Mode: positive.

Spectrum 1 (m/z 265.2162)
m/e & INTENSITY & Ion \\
67.0544 & 281 & C5H7+ (loss of C12H22O2) \\
69.0699 & 151 & C5H9+ (loss of C12H20O2) \\
81.0700 & 609 & C6H9+ (loss of C11H20O2) \\
83.0855 & 150 & C6H11+ (loss of C11H18O2) \\
93.0700 & 334 & C7H9+ (loss of C10H20O2) \\
95.0492 & 144 & C6H7O+ (loss of C11H22O) \\
95.0856 & 623 & C7H11+ (loss of C10H18O2) \\
107.0856 & 334 & C8H11+ (loss of C9H18O2) \\
109.1013 & 614 & C8H13+ (loss of C9H16O2) \\
119.0855 & 143 & C9H11+ (loss of C8H18O2) \\
121.1012 & 416 & C9H13+ (loss of C8H16O2) \\
123.1170 & 265 & C9H15+ (loss of C8H14O2) \\
131.0856 & 149 & C10H11+ (loss of C7H18O2) \\
133.1014 & 180 & C10H13+ (loss of C7H16O2) \\
135.0804 & 147 & C9H11O+ (loss of C8H18O) \\
135.1169 & 338 & C10H15+ (loss of C7H14O2) \\
139.0755 & 1000 & C8H11O2+ (loss of C9H18) \\
145.1012 & 158 & C11H13+ (loss of C6H16O2) \\
149.0963 & 193 & C10H13O+ (loss of C7H16O) \\
149.1327 & 435 & C11H17+ (loss of C6H12O2) \\
151.1121 & 128 & C10H15O+ (loss of C7H14O) \\
153.0911 & 629 & C9H13O2+ (loss of C8H16) \\
159.1172 & 196 &  \\
163.1120 & 134 & C11H15O+ (loss of C6H14O) \\
173.1325 & 231 &  \\
191.1796 & 591 & C14H23+ (loss of C3H6O2) \\
201.1638 & 137 & C15H21+ (loss of C2H8O2) \\
205.1588 & 188 & C14H21O+ (loss of C3H8O) \\
215.1801 & 165 & C16H23+ (loss of CH6O2) \\
216.7819 & 170 &  \\
219.1744 & 140 & C15H23O+ (loss of C2H6O) \\
233.1539 & 371 &  \\
233.1902 & 352 & C16H25O+ (loss of CH4O) \\
247.1696 & 288 &  \\
251.1223 & 505 &  \\
265.2155 & 829 & precursor \\
Annotation: Composition C17H29O2+; not identified further. Confidence 1.00. Retention time: 1260 s.

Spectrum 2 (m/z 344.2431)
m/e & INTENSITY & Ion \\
57.0702 & 94 & C4H9+ \\
83.0856 & 162 & C6H11+ \\
93.0699 & 107 & C7H9+ \\
95.0855 & 96 & C7H11+ \\
107.0856 & 161 & C8H11+ \\
111.0805 & 117 & C7H11O+ \\
115.0391 & 548 & C5H7O3+ \\
119.0858 & 113 & C9H11+ \\
123.0807 & 91 & C8H11O+ \\
127.1118 & 99 & C8H15O+ \\
133.1010 & 131 & C10H13+ \\
135.1167 & 129 & C10H15+ \\
149.0959 & 158 & C10H13O+ (loss of C8H21NO4) \\
151.1121 & 97 & C10H15O+ (loss of C8H19NO4) \\
165.0546 & 119 & C9H9O3+ (loss of C9H25NO2) \\
165.0915 & 173 & C10H13O2+ (loss of C8H21NO3) \\
179.1066 & 141 & C11H15O2+ (loss of C7H19NO3) \\
183.1375 & 206 & C11H19O2+ (loss of C7H15NO3) \\
189.1120 & 192 & C9H17O4+ (loss of C9H17NO) \\
193.1225 & 511 &  \\
197.0808 & 93 &  \\
221.1173 & 494 &  \\
225.1487 & 105 & C13H21O3+ (loss of C5H13NO2) \\
235.1685 & 99 & C15H23O2+ (loss of C3H11NO3) \\
249.1850 & 138 & C16H25O2+ (loss of C2H9NO3) \\
253.1437 & 784 &  \\
263.1640 & 128 & C16H23O3+ (loss of C2H11NO2) \\
277.1802 & 261 & C17H25O3+ (loss of CH9NO2) \\
277.2160 & 261 &  \\
281.2110 & 988 & C17H29O3+ (loss of CH5NO2) \\
295.0188 & 281 &  \\
295.1896 & 113 & C17H27O4+ (loss of CH7NO) \\
295.2260 & 96 &  \\
309.2064 & 1000 & C18H29O4+ (loss of H2O + NH3) \\
309.2419 & 183 &  \\
327.0784 & 756 &  \\
Annotation: Likely formula C18H30O5 ([M+NH4]+, ion C18H34NO5+). Confidence 0.91. Retention time: 1261 s.

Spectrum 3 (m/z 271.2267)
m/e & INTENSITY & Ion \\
57.0702 & 145 & C4H9+ \\
69.0700 & 288 & C5H9+ \\
81.0700 & 361 & C6H9+ (loss of C10H22O3) \\
83.0855 & 335 & C6H11+ (loss of C10H20O3) \\
85.0649 & 156 & C5H9O+ (loss of C11H22O2) \\
95.0856 & 489 & C7H11+ (loss of C9H20O3) \\
97.1013 & 385 & C7H13+ (loss of C9H18O3) \\
107.0857 & 229 & C8H11+ (loss of C8H20O3) \\
109.1012 & 521 & C8H13+ (loss of C8H18O3) \\
111.1169 & 241 & C8H15+ (loss of C8H16O3) \\
119.0858 & 279 & C9H11+ (loss of C7H20O3) \\
121.1015 & 335 & C9H13+ (loss of C7H18O3) \\
123.1169 & 315 & C9H15+ (loss of C7H16O3) \\
133.1012 & 251 & C10H13+ (loss of C6H18O3) \\
135.1170 & 254 & C10H15+ (loss of C6H16O3) \\
137.1326 & 239 & C10H17+ (loss of C6H14O3) \\
147.1169 & 324 & C11H15+ (loss of C5H16O3) \\
151.1484 & 240 & C11H19+ (loss of C5H12O3) \\
161.1326 & 396 &  \\
175.1485 & 159 & C13H19+ (loss of C3H12O3) \\
179.1432 & 427 &  \\
193.1590 & 225 & C13H21O+ (loss of C3H10O2) \\
197.1537 & 151 & C12H21O2+ (loss of C4H10O) \\
207.1377 & 300 &  \\
207.2110 & 187 & C15H27+ (loss of CH2O2 + H2O) \\
211.1484 & 216 &  \\
211.1693 & 244 & C13H23O2+ (loss of C3H8O) \\
217.1952 & 357 & C16H25+ (loss of 3 H2O) \\
221.1537 & 445 &  \\
225.2215 & 227 & C15H29O+ (loss of CH2O2) \\
235.1696 & 143 &  \\
235.2061 & 208 & C16H27O+ (loss of 2 H2O) \\
239.1643 & 324 &  \\
253.1589 & 142 &  \\
253.1813 & 256 &  \\
271.2264 & 1000 & precursor \\
Annotation: Composition C16H31O3+; not identified further. Confidence 0.96. Retention time: 1263 s.

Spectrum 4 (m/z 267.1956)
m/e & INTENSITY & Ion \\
69.0701 & 143 & C5H9+ (loss of C11H18O3) \\
81.0699 & 139 & C6H9+ (loss of C10H18O3) \\
83.0856 & 150 & C6H11+ (loss of C10H16O3) \\
93.0700 & 212 & C7H9+ (loss of C9H18O3) \\
95.0857 & 331 & C7H11+ (loss of C9H16O3) \\
97.0650 & 116 & C6H9O+ (loss of C10H18O2) \\
97.1013 & 115 & C7H13+ (loss of C9H14O3) \\
98.9844 & 359 &  \\
107.0857 & 202 & C8H11+ (loss of C8H16O3) \\
109.1013 & 237 & C8H13+ (loss of C8H14O3) \\
111.0808 & 128 & C7H11O+ (loss of C9H16O2) \\
119.0857 & 222 & C9H11+ (loss of C7H16O3) \\
121.1012 & 198 & C9H13+ (loss of C7H14O3) \\
123.1170 & 201 & C9H15+ (loss of C7H12O3) \\
133.1014 & 327 & C10H13+ (loss of C6H14O3) \\
135.1169 & 263 & C10H15+ (loss of C6H12O3) \\
137.0964 & 183 & C9H13O+ (loss of C7H14O2) \\
141.0912 & 134 & C8H13O2+ (loss of C8H14O) \\
147.1170 & 222 & C11H15+ (loss of C5H12O3) \\
149.1324 & 248 & C11H17+ (loss of C5H10O3) \\
151.1120 & 219 & C10H15O+ (loss of C6H12O2) \\
153.0912 & 253 & C9H13O2+ (loss of C7H14O) \\
161.1329 & 137 & C12H17+ (loss of C4H10O3) \\
175.1485 & 327 & C13H19+ (loss of C3H8O3) \\
177.1277 & 148 & C12H17O+ (loss of C4H10O2) \\
189.1640 & 520 & C14H21+ (loss of C2H6O3) \\
193.1591 & 196 & C13H21O+ (loss of C3H6O2) \\
199.1479 & 135 & C15H19+ (loss of CH8O3) \\
207.1745 & 435 & C14H23O+ (loss of C2H4O2) \\
209.1543 & 128 & C13H21O2+ (loss of C3H6O) \\
216.9703 & 230 &  \\
217.1594 & 274 & C15H21O+ (loss of CH6O2) \\
235.1333 & 114 &  \\
235.1695 & 1000 & C15H23O2+ (loss of CH4O) \\
249.1850 & 441 & C16H25O2+ (loss of H2O) \\
267.1959 & 618 & precursor \\
Annotation: Composition C16H27O3+; not identified further. Confidence 1.00. Retention time: 1271 s.

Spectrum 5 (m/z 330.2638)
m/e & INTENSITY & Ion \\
57.0338 & 118 & C3H5O+ \\
81.0700 & 218 & C6H9+ \\
93.0700 & 181 & C7H9+ \\
95.0856 & 319 & C7H11+ \\
99.0804 & 119 & C6H11O+ \\
107.0854 & 160 & C8H11+ \\
109.0650 & 234 & C7H9O+ \\
109.1012 & 169 & C8H13+ \\
121.1013 & 259 & C9H13+ \\
123.0806 & 180 & C8H11O+ \\
131.0857 & 112 & C10H11+ (loss of C8H25NO4) \\
133.1012 & 172 & C10H13+ (loss of C8H23NO4) \\
135.1169 & 261 & C10H15+ (loss of C8H21NO4) \\
137.0963 & 154 & C9H13O+ (loss of C9H23NO3) \\
139.0755 & 205 & C8H11O2+ (loss of C10H25NO2) \\
145.1013 & 214 & C11H13+ (loss of C7H23NO4) \\
147.1171 & 360 & C11H15+ (loss of C7H21NO4) \\
149.1324 & 114 & C11H17+ (loss of C7H19NO4) \\
153.0915 & 139 & C9H13O2+ (loss of C9H23NO2) \\
157.1012 & 108 & C12H13+ (loss of C6H23NO4) \\
159.1169 & 344 & C12H15+ (loss of C6H21NO4) \\
171.1015 & 119 & C9H15O3+ (loss of C9H21NO) \\
171.1175 & 104 & C13H15+ (loss of C5H21NO4) \\
175.1484 & 167 & C13H19+ (loss of C5H17NO4) \\
177.1279 & 246 & C12H17O+ (loss of C6H19NO3) \\
185.1176 & 131 & C10H17O3+ (loss of C8H19NO) \\
193.1587 & 113 &  \\
202.1672 & 287 &  \\
203.1795 & 183 & C15H23+ (loss of C3H13NO4) \\
213.1636 & 311 & C16H21+ (loss of C2H15NO4) \\
220.1780 & 241 &  \\
231.1745 & 488 & C16H23O+ (loss of C2H13NO3) \\
249.1854 & 1000 & C16H25O2+ (loss of C2H11NO2) \\
252.2045 & 426 &  \\
263.2011 & 936 & C17H27O2+ (loss of CH9NO2) \\
281.2114 & 966 & C17H29O3+ (loss of CH7NO) \\
Annotation: Likely formula C18H32O4 ([M+NH4]+, ion C18H36NO4+). Confidence 0.98. Retention time: 1271 s.

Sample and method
Source given for the study: environmental samples
Material: algae extract 45% in marine DOM
Method: laboratory 24
Extract: PPL solid-phase extraction
Project: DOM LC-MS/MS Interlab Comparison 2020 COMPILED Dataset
